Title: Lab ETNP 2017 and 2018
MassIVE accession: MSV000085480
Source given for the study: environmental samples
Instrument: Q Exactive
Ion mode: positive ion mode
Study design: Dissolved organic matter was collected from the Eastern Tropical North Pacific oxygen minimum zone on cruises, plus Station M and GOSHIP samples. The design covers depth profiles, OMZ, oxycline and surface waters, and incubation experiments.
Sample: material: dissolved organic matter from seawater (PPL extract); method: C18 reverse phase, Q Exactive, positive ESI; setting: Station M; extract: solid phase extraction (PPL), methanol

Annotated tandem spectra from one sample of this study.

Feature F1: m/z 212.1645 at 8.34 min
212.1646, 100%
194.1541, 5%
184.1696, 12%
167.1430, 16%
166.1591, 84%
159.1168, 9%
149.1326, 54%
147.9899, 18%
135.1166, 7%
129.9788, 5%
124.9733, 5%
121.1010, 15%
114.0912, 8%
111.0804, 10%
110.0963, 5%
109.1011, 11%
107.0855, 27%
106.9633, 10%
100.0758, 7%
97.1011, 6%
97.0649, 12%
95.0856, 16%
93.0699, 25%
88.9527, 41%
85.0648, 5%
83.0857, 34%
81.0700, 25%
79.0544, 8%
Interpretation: Composition C12H22NO2+; not identified further.
Fragment ions: 212.1646: C12H22NO2+ precursor; 194.1541: C12H20NO+ loss of H2O; 184.1696: C11H22NO+ loss of CO; 167.1430: C11H19O+ loss of CH3NO; 166.1591: C11H20N+ loss of CH2O2; 159.1168: C12H15+ loss of 2 H2O + NH3; 149.1326: C11H17+ loss of CH5NO2; 135.1166: C10H15+ loss of C2H7NO2; 121.1010: C9H13+ loss of C3H9NO2; 114.0912: C6H12NO+ loss of C6H10O; 111.0804: C7H11O+; 110.0963: C7H12N+; 109.1011: C8H13+; 107.0855: C8H11+; 100.0758: C5H10NO+; 97.1011: C7H13+; 97.0649: C6H9O+; 95.0856: C7H11+; 93.0699: C7H9+; 85.0648: C5H9O+; 83.0857: C6H11+; 81.0700: C6H9+; 79.0544: C6H7+

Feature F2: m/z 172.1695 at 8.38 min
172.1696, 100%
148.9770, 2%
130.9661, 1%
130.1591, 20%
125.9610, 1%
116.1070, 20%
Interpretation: Likely formula C10H21NO ([M+H]+, ion C10H22NO+). Likely class: Carboxylic acids and derivatives.
Fragment ions: 172.1696: C10H22NO+ precursor; 130.1591: C8H20N+ loss of C2H2O; 116.1070: C6H14NO+ loss of C4H8
Candidates for C10H21NO [M+H]+, with the chance of each: 0.17 N,N-Dibutylacetamide, CCCCN(CCCC)C(C)=O; 0.83 something else

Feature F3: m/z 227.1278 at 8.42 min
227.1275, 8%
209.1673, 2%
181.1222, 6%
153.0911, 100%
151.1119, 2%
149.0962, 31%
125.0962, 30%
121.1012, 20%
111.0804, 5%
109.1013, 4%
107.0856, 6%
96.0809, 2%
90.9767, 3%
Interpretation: Composition C12H19O4+; not identified further.
Fragment ions: 227.1275: C12H19O4+ precursor; 181.1222: C11H17O2+ loss of CH2O2; 153.0911: C9H13O2+ loss of C3H6O2; 149.0962: C10H13O+ loss of C2H6O3; 125.0962: C8H13O+; 121.1012: C9H13+; 111.0804: C7H11O+; 107.0856: C8H11+

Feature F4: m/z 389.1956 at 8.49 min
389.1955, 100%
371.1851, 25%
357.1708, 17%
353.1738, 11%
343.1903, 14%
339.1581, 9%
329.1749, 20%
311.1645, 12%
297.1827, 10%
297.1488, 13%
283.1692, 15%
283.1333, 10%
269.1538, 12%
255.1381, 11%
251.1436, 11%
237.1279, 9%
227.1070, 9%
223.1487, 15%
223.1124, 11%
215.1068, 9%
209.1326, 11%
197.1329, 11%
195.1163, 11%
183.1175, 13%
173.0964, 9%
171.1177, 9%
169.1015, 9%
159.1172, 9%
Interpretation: Composition C22H29O6+; not identified further.
Fragment ions: 389.1955: C22H29O6+ precursor; 371.1851: C22H27O5+ loss of H2O; 357.1708: C21H25O5+ loss of CH4O; 353.1738: C22H25O4+ loss of 2 H2O; 343.1903: C21H27O4+ loss of CH2O2; 339.1581: C21H23O4+ loss of CH6O2; 329.1749: C20H25O4+ loss of C2H4O2; 311.1645: C20H23O3+ loss of C2H6O3; 297.1488: C19H21O3+ loss of C3H8O3; 283.1692: C19H23O2+; 283.1333: C18H19O3+; 269.1538: C18H21O2+; 255.1381: C17H19O2+; 251.1436: C18H19O+; 237.1279: C17H17O+; 227.1070: C15H15O2+; 223.1487: C17H19+; 223.1124: C16H15O+; 215.1068: C14H15O2+; 209.1326: C16H17+; 197.1329: C15H17+; 195.1163: C15H15+; 183.1175: C14H15+; 173.0964: C12H13O+; 171.1177: C13H15+; 169.1015: C13H13+; 159.1172: C12H15+

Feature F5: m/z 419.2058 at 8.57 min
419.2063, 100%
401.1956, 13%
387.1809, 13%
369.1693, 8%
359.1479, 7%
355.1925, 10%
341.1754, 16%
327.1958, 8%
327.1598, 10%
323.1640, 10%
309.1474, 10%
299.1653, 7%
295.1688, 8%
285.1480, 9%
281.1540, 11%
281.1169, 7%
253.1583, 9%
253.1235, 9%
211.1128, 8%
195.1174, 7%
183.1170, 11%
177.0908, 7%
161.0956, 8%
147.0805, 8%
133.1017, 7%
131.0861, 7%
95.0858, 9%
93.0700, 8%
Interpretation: Tentative composition C23H31O7+.
Fragment ions: 419.2063: C23H31O7+ precursor; 401.1956: C23H29O6+ loss of H2O; 387.1809: C22H27O6+ loss of CH4O; 369.1693: C22H25O5+ loss of CH6O2; 359.1479: C20H23O6+ loss of C3H8O; 341.1754: C21H25O4+ loss of C2H6O3; 327.1958: C21H27O3+ loss of C2H4O4; 327.1598: C20H23O4+ loss of C3H8O3; 323.1640: C21H23O3+ loss of C2H8O4; 295.1688: C20H23O2+; 285.1480: C18H21O3+; 281.1540: C19H21O2+; 253.1583: C18H21O+; 195.1174: C15H15+; 183.1170: C14H15+; 177.0908: C11H13O2+; 161.0956: C11H13O+; 147.0805: C10H11O+; 133.1017: C10H13+; 131.0861: C10H11+; 95.0858: C7H11+; 93.0700: C7H9+

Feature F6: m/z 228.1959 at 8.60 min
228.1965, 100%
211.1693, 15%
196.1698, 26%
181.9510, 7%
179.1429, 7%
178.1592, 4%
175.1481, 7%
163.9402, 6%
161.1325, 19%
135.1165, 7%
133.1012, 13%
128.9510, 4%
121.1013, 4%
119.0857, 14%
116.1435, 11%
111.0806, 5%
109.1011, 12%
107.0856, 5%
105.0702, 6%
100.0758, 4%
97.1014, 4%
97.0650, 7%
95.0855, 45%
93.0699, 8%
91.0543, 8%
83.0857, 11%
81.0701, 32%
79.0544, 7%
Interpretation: Likely formula C13H25NO2 ([M+H]+, ion C13H26NO2+).
Fragment ions: 228.1965: C13H26NO2+ precursor; 211.1693: C13H23O2+ loss of NH3; 196.1698: C12H22NO+ loss of CH4O; 179.1429: C12H19O+ loss of CH7NO; 178.1592: C12H20N+ loss of CH6O2; 175.1481: C13H19+ loss of 2 H2O + NH3; 161.1325: C12H17+ loss of CH9NO2; 135.1165: C10H15+ loss of C3H11NO2; 133.1012: C10H13+ loss of C3H13NO2; 121.1013: C9H13+; 119.0857: C9H11+; 116.1435: C7H18N+; 111.0806: C7H11O+; 109.1011: C8H13+; 107.0856: C8H11+; 105.0702: C8H9+; 100.0758: C5H10NO+; 97.1014: C7H13+; 97.0650: C6H9O+; 95.0855: C7H11+; 93.0699: C7H9+; 91.0543: C7H7+; 83.0857: C6H11+; 81.0701: C6H9+; 79.0544: C6H7+

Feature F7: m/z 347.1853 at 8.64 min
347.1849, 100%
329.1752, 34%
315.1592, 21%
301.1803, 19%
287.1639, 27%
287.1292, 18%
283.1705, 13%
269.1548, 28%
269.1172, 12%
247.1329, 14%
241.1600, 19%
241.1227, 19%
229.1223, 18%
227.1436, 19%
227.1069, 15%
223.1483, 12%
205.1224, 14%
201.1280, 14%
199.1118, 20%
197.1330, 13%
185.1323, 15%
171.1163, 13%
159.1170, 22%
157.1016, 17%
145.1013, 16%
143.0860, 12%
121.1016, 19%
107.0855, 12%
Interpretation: Composition C20H27O5+; not identified further.
Fragment ions: 347.1849: C20H27O5+ precursor; 329.1752: C20H25O4+ loss of H2O; 315.1592: C19H23O4+ loss of CH4O; 301.1803: C19H25O3+ loss of CH2O2; 287.1639: C18H23O3+ loss of C2H4O2; 269.1172: C17H17O3+ loss of C3H10O2; 247.1329: C15H19O3+; 241.1227: C16H17O2+; 229.1223: C15H17O2+; 227.1436: C16H19O+; 227.1069: C15H15O2+; 223.1483: C17H19+; 205.1224: C13H17O2+; 201.1280: C14H17O+; 199.1118: C14H15O+; 197.1330: C15H17+; 185.1323: C14H17+; 171.1163: C13H15+; 159.1170: C12H15+; 157.1016: C12H13+; 145.1013: C11H13+; 143.0860: C11H11+; 121.1016: C9H13+; 107.0855: C8H11+

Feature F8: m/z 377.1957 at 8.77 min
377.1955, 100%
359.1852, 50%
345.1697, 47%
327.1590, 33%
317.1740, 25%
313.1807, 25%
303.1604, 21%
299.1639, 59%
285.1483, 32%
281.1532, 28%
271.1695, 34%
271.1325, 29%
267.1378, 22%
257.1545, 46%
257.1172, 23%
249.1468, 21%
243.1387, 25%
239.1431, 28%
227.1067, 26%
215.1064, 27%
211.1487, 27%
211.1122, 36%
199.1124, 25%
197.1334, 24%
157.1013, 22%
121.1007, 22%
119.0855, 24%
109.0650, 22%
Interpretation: Composition C21H29O6+; not identified further.
Fragment ions: 377.1955: C21H29O6+ precursor; 359.1852: C21H27O5+ loss of H2O; 345.1697: C20H25O5+ loss of CH4O; 327.1590: C20H23O4+ loss of CH6O2; 317.1740: C19H25O4+ loss of C2H4O2; 313.1807: C20H25O3+ loss of CH2O2 + H2O; 299.1639: C19H23O3+ loss of C2H6O3; 285.1483: C18H21O3+ loss of C3H8O3; 281.1532: C19H21O2+ loss of C2H8O4; 271.1695: C18H23O2+; 271.1325: C17H19O3+; 267.1378: C18H19O2+; 257.1545: C17H21O2+; 257.1172: C16H17O3+; 243.1387: C16H19O2+; 239.1431: C17H19O+; 227.1067: C15H15O2+; 215.1064: C14H15O2+; 211.1487: C16H19+; 211.1122: C15H15O+; 199.1124: C14H15O+; 197.1334: C15H17+; 157.1013: C12H13+; 121.1007: C9H13+; 119.0855: C9H11+; 109.0650: C7H9O+

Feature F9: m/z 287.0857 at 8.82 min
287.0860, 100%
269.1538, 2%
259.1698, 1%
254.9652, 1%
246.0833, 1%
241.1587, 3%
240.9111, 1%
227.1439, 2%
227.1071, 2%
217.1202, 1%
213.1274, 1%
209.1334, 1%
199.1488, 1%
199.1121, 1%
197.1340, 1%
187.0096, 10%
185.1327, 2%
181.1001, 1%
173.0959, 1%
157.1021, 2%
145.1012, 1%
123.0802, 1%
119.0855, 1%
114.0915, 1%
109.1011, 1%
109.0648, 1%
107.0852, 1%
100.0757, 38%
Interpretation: No confident match or formula.

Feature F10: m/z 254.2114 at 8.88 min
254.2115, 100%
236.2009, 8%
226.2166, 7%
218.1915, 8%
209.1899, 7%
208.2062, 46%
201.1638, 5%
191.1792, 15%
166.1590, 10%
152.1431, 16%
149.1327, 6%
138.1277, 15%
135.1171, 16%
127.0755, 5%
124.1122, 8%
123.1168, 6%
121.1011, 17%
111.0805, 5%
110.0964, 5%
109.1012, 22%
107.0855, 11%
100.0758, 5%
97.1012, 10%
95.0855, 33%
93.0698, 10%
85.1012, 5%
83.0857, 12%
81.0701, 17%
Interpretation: Composition C15H28NO2+; not identified further.
Fragment ions: 254.2115: C15H28NO2+ precursor; 236.2009: C15H26NO+ loss of H2O; 226.2166: C14H28NO+ loss of CO; 209.1899: C14H25O+ loss of CH3NO; 208.2062: C14H26N+ loss of CH2O2; 201.1638: C15H21+ loss of 2 H2O + NH3; 191.1792: C14H23+ loss of CH5NO2; 166.1590: C11H20N+ loss of C4H8O2; 152.1431: C10H18N+; 149.1327: C11H17+; 138.1277: C9H16N+; 135.1171: C10H15+; 127.0755: C7H11O2+; 124.1122: C8H14N+; 123.1168: C9H15+; 121.1011: C9H13+; 111.0805: C7H11O+; 110.0964: C7H12N+; 109.1012: C8H13+; 107.0855: C8H11+; 100.0758: C5H10NO+; 97.1012: C7H13+; 95.0855: C7H11+; 93.0698: C7H9+; 85.1012: C6H13+; 83.0857: C6H11+; 81.0701: C6H9+

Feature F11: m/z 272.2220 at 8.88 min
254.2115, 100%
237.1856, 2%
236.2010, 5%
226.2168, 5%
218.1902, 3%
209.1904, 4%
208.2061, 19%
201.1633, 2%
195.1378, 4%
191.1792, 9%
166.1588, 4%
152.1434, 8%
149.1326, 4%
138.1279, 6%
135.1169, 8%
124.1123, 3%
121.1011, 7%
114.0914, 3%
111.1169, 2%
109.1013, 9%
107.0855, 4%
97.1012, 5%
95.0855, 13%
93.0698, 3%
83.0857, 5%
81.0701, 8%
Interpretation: Likely formula C15H29NO3 ([M+H]+, ion C15H30NO3+).
Fragment ions: 254.2115: C15H28NO2+ loss of H2O; 236.2010: C15H26NO+ loss of 2 H2O; 226.2168: C14H28NO+ loss of CH2O2; 208.2061: C14H26N+ loss of CH2O2 + H2O; 191.1792: C14H23+ loss of CH7NO3; 166.1588: C11H20N+; 152.1434: C10H18N+; 149.1326: C11H17+; 138.1279: C9H16N+; 135.1169: C10H15+; 121.1011: C9H13+; 109.1013: C8H13+; 97.1012: C7H13+; 95.0855: C7H11+; 83.0857: C6H11+; 81.0701: C6H9+
Candidates for C15H29NO3 [M+H]+, with the chance of each: 0.16 15-amino-15-oxopentadecanoic acid, NC(=O)CCCCCCCCCCCCCC(=O)O (in silico); 0.84 something else

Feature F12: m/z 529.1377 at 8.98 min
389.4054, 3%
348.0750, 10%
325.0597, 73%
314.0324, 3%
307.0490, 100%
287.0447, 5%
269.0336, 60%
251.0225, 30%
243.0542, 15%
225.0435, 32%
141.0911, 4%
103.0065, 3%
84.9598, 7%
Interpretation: Unassigned.

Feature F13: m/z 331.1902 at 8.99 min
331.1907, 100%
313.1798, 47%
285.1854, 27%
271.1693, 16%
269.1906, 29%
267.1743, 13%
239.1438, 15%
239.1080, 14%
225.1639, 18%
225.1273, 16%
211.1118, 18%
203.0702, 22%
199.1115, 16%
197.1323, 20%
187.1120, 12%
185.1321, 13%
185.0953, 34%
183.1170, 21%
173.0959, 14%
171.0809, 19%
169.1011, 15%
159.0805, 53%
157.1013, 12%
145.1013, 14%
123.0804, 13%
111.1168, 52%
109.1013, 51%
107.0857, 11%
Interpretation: Composition C20H27O4+; not identified further.
Fragment ions: 331.1907: C20H27O4+ precursor; 313.1798: C20H25O3+ loss of H2O; 285.1854: C19H25O2+ loss of CH2O2; 271.1693: C18H23O2+ loss of C2H4O2; 269.1906: C19H25O+ loss of CH2O3; 267.1743: C19H23O+ loss of CH2O2 + H2O; 239.1438: C17H19O+ loss of C3H8O3; 225.1639: C17H21+; 225.1273: C16H17O+; 211.1118: C15H15O+; 203.0702: C12H11O3+; 199.1115: C14H15O+; 197.1323: C15H17+; 187.1120: C13H15O+; 185.1321: C14H17+; 185.0953: C13H13O+; 183.1170: C14H15+; 173.0959: C12H13O+; 171.0809: C12H11O+; 169.1011: C13H13+; 159.0805: C11H11O+; 157.1013: C12H13+; 145.1013: C11H13+; 123.0804: C8H11O+; 111.1168: C8H15+; 109.1013: C8H13+; 107.0857: C8H11+

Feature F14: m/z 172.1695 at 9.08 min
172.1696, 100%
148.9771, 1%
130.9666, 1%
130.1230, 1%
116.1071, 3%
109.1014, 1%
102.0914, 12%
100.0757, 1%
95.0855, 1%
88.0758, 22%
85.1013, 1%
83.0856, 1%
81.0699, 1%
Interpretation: Likely formula C10H21NO ([M+H]+, ion C10H22NO+).
Fragment ions: 172.1696: C10H22NO+ precursor; 116.1071: C6H14NO+ loss of C4H8; 102.0914: C5H12NO+ loss of C5H10; 100.0757: C5H10NO+ loss of C5H12; 88.0758: C4H10NO+ loss of C6H12; 85.1013: C6H13+ loss of C4H9NO
Candidates for C10H21NO [M+H]+, with the chance of each: 0.12 Decanamide, CCCCCCCCCC(N)=O; 0.07 N,N-Dimethyloctanamide, CCCCCCCC(=O)N(C)C; 0.81 something else

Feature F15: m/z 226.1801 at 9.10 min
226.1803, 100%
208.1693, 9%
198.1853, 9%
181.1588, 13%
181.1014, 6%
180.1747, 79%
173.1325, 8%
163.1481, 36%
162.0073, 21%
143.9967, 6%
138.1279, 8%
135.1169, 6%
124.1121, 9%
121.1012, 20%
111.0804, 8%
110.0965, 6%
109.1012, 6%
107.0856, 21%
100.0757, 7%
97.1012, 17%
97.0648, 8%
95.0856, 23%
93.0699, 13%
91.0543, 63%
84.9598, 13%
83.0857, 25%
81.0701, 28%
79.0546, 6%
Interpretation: Level 3: related to the [M+H-H2O]+ ion of Brassylic acid, O=C(O)CCCCCCCCCCCC(=O)O, with +HN -O (-0.9840 Da). That gives C13H24NO2+. The link is tentative.
Fragment ions: 226.1803: C13H24NO2+ precursor; 208.1693: C13H22NO+ loss of H2O; 181.1588: C12H21O+ loss of CH3NO; 180.1747: C12H22N+ loss of CH2O2; 173.1325: C13H17+ loss of 2 H2O + NH3; 163.1481: C12H19+ loss of CH5NO2; 138.1279: C9H16N+ loss of C4H8O2; 135.1169: C10H15+ loss of C3H9NO2; 124.1121: C8H14N+; 121.1012: C9H13+; 111.0804: C7H11O+; 110.0965: C7H12N+; 109.1012: C8H13+; 107.0856: C8H11+; 100.0757: C5H10NO+; 97.1012: C7H13+; 97.0648: C6H9O+; 95.0856: C7H11+; 93.0699: C7H9+; 91.0543: C7H7+; 83.0857: C6H11+; 81.0701: C6H9+; 79.0546: C6H7+

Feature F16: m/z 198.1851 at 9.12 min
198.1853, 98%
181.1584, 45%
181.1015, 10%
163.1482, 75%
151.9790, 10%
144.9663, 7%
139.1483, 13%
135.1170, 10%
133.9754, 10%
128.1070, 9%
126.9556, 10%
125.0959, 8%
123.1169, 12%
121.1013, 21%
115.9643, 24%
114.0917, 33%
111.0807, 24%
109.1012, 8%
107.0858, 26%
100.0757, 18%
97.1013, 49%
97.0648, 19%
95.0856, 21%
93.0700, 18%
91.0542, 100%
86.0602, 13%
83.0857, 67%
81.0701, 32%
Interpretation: Composition C12H24NO+; not identified further.
Fragment ions: 198.1853: C12H24NO+ precursor; 181.1584: C12H21O+ loss of NH3; 163.1482: C12H19+ loss of H2O + NH3; 139.1483: C10H19+ loss of C2H5NO; 135.1170: C10H15+ loss of C2H9NO; 128.1070: C7H14NO+ loss of C5H10; 125.0959: C8H13O+ loss of C4H11N; 123.1169: C9H15+ loss of C3H9NO; 121.1013: C9H13+ loss of C3H11NO; 114.0917: C6H12NO+ loss of C6H12; 111.0807: C7H11O+ loss of C5H13N; 109.1012: C8H13+ loss of C4H11NO; 107.0858: C8H11+ loss of C4H13NO; 100.0757: C5H10NO+ loss of C7H14; 97.1013: C7H13+; 97.0648: C6H9O+; 95.0856: C7H11+; 93.0700: C7H9+; 91.0542: C7H7+; 86.0602: C4H8NO+; 83.0857: C6H11+; 81.0701: C6H9+

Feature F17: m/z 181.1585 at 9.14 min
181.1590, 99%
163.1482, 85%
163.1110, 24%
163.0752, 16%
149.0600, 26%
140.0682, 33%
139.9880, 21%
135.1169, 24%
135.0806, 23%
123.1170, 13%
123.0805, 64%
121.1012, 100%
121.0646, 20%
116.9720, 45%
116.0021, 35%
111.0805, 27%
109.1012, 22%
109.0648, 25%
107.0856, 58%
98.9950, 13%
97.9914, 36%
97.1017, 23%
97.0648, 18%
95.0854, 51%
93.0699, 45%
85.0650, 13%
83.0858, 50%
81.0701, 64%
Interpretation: Composition C12H21O+; not identified further. May be an in-source fragment of F16.
Fragment ions: 181.1590: C12H21O+ precursor; 163.1482: C12H19+ loss of H2O; 135.1169: C10H15+ loss of C2H6O; 123.1170: C9H15+ loss of C3H6O; 123.0805: C8H11O+ loss of C4H10; 121.1012: C9H13+ loss of C3H8O; 111.0805: C7H11O+ loss of C5H10; 109.1012: C8H13+ loss of C4H8O; 109.0648: C7H9O+ loss of C5H12; 107.0856: C8H11+ loss of C4H10O; 97.1017: C7H13+ loss of C5H8O; 97.0648: C6H9O+ loss of C6H12; 95.0854: C7H11+ loss of C5H10O; 93.0699: C7H9+ loss of C5H12O; 85.0650: C5H9O+ loss of C7H12; 83.0858: C6H11+ loss of C6H10O; 81.0701: C6H9+

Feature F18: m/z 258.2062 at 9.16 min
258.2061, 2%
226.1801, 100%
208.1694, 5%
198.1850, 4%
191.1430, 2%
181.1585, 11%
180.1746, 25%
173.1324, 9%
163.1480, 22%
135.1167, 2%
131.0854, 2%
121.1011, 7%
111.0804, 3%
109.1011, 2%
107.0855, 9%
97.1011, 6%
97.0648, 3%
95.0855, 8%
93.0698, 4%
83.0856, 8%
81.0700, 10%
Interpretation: Composition C14H28NO3+; not identified further. Likely class: Fatty Acyls.
Fragment ions: 258.2061: C14H28NO3+ precursor; 226.1801: C13H24NO2+ loss of CH4O; 208.1694: C13H22NO+ loss of CH6O2; 198.1850: C12H24NO+ loss of C2H4O2; 181.1585: C12H21O+ loss of C2H7NO2; 180.1746: C12H22N+ loss of C2H6O3; 173.1324: C13H17+ loss of CH11NO3; 163.1480: C12H19+ loss of C2H9NO3; 121.1011: C9H13+; 107.0855: C8H11+; 97.1011: C7H13+; 95.0855: C7H11+; 93.0698: C7H9+; 83.0856: C6H11+; 81.0700: C6H9+

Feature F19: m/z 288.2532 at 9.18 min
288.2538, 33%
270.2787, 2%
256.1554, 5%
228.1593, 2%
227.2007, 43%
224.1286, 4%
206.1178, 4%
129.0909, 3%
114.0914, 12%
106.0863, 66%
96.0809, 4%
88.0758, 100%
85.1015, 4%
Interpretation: Level 2: Lauryl diethanolamide | C16H33NO3 | [M+H]+ | CCCCCCCCCCCC(=O)N(CCO)CCO The spectrum does not place double bonds or branches. Belongs to Lipids and lipid-like molecules > Fatty Acyls.
Fragment ions: 288.2538: C16H34NO3+ precursor; 227.2007: C14H27O2+ loss of C2H7NO; 106.0863: C4H12NO2+; 88.0758: C4H10NO+; 85.1015: C6H13+

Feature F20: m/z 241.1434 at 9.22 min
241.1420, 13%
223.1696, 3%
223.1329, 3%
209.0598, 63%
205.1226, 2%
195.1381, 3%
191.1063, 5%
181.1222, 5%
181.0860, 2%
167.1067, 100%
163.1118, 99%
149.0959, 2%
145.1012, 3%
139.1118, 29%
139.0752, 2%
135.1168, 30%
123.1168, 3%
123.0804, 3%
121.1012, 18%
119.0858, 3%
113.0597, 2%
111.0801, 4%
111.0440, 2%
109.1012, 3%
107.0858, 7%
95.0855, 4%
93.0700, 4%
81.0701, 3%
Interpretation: Composition C13H21O4+; not identified further.
Fragment ions: 241.1420: C13H21O4+ precursor; 191.1063: C12H15O2+ loss of CH6O2; 181.1222: C11H17O2+ loss of C2H4O2; 167.1067: C10H15O2+ loss of C3H6O2; 163.1118: C11H15O+ loss of C2H6O3; 139.1118: C9H15O+; 135.1168: C10H15+; 121.1012: C9H13+; 111.0801: C7H11O+; 107.0858: C8H11+; 95.0855: C7H11+

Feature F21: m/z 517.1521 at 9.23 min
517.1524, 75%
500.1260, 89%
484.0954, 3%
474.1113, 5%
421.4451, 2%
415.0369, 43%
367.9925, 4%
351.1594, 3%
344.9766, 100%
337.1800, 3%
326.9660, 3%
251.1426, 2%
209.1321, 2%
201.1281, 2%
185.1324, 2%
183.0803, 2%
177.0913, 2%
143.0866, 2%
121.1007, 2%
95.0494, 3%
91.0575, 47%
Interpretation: Not annotated.

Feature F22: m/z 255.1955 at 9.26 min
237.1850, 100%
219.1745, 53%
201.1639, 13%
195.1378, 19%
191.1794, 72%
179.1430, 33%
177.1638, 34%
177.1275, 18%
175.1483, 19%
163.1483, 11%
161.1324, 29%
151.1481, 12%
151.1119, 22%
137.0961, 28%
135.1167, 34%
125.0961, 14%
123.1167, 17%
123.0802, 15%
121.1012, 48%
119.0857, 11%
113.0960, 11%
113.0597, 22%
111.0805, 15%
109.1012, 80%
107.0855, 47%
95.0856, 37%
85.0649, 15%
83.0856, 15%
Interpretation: Composition C15H27O3+; not identified further.
Fragment ions: 237.1850: C15H25O2+ loss of H2O; 219.1745: C15H23O+ loss of 2 H2O; 201.1639: C15H21+ loss of 3 H2O; 195.1378: C12H19O2+ loss of C3H8O; 191.1794: C14H23+ loss of CH2O2 + H2O; 179.1430: C12H19O+ loss of C3H8O2; 177.1638: C13H21+ loss of C2H6O3; 177.1275: C12H17O+ loss of C3H10O2; 175.1483: C13H19+ loss of C2H8O3; 163.1483: C12H19+ loss of C3H8O3; 161.1324: C12H17+ loss of C3H10O3; 151.1481: C11H19+; 151.1119: C10H15O+; 137.0961: C9H13O+; 135.1167: C10H15+; 125.0961: C8H13O+; 123.1167: C9H15+; 123.0802: C8H11O+; 121.1012: C9H13+; 119.0857: C9H11+; 113.0960: C7H13O+; 113.0597: C6H9O2+; 111.0805: C7H11O+; 109.1012: C8H13+; 107.0855: C8H11+; 95.0856: C7H11+; 85.0649: C5H9O+; 83.0856: C6H11+
